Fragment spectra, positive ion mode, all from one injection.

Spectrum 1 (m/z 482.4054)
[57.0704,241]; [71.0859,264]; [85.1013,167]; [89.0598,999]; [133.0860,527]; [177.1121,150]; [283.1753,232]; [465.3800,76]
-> Ion C25H56NO7+, likely [M+NH4]+ of C25H52O7; structure open. Class: Organooxygen compounds. Observed at 7.4 min.
Ranked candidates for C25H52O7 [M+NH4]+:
  0.30 CCCCCCCCCCCCCOCCOCCOCCOCCOCCOCCO
  0.11 CC(C)CCCCCCCCCCOCCOCCOCCOCCOCCOCCO
  0.59 none of these
Fragment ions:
  465.3800 C25H53O7+
  283.1753 C12H27O7+
  85.1013 C6H13+
  71.0859 C5H11+
  57.0704 C4H9+

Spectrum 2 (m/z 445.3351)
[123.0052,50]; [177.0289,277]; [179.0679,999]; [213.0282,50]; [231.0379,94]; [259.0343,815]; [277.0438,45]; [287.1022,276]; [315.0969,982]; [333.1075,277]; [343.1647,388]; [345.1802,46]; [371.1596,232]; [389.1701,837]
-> Not annotated. Observed at 7.3 min.

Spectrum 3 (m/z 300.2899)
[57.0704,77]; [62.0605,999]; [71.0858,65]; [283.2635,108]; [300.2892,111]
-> Neutral formula C18H37NO2 ([M+H]+); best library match Palmitoylethanolamide, SMILES C(=O)(CCCCCCCCCCCCCCC)NCCO. In shorthand, NAE 16:0. Chain isomers are possible. Belongs to Organic acids and derivatives / Carboximidic acids and derivatives. Observed at 7.3 min.
Fragment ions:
  300.2892 C18H38NO2+ precursor
  283.2635 C18H35O2+
  71.0858 C5H11+
  62.0605 C2H8NO+
  57.0704 C4H9+

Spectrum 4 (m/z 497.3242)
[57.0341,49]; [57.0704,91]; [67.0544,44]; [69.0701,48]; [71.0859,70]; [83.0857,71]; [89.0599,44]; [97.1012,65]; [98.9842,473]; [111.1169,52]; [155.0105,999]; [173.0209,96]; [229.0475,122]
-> Lipid LPG O-18:1 (C24H49O8P, [M+H]+); chains and positions are not fixed. Observed at 7.4 min.
Fragment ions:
  229.0475 C6H14O7P+
  173.0209 C3H10O6P+
  155.0105 C3H8O5P+
  111.1169 C8H15+
  98.9842 H4O4P+
  97.1012 C7H13+
  89.0599 C4H9O2+
  83.0857 C6H11+
  71.0859 C5H11+
  69.0701 C5H9+
  67.0544 C5H7+
  57.0704 C4H9+
  57.0341 C3H5O+

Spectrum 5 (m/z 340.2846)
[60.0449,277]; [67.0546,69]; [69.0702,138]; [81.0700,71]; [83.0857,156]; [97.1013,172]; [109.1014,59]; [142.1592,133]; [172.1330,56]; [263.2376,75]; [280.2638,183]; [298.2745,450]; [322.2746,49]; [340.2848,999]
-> Ion formula C20H38NO3+; adduct and structure open. Observed at 7.3 min.
Fragment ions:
  340.2848 C20H38NO3+ precursor
  322.2746 C20H36NO2+
  298.2745 C18H36NO2+
  280.2638 C18H34NO+
  263.2376 C18H31O+
  172.1330 C9H18NO2+
  142.1592 C9H20N+
  109.1014 C8H13+
  97.1013 C7H13+
  83.0857 C6H11+
  81.0700 C6H9+
  69.0702 C5H9+
  67.0546 C5H7+
  60.0449 C2H6NO+

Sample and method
Instrument: Q Exactive
Preparation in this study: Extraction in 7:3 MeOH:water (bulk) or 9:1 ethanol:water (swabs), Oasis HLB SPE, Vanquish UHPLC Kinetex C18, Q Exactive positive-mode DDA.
Run type: pooled QC
Method: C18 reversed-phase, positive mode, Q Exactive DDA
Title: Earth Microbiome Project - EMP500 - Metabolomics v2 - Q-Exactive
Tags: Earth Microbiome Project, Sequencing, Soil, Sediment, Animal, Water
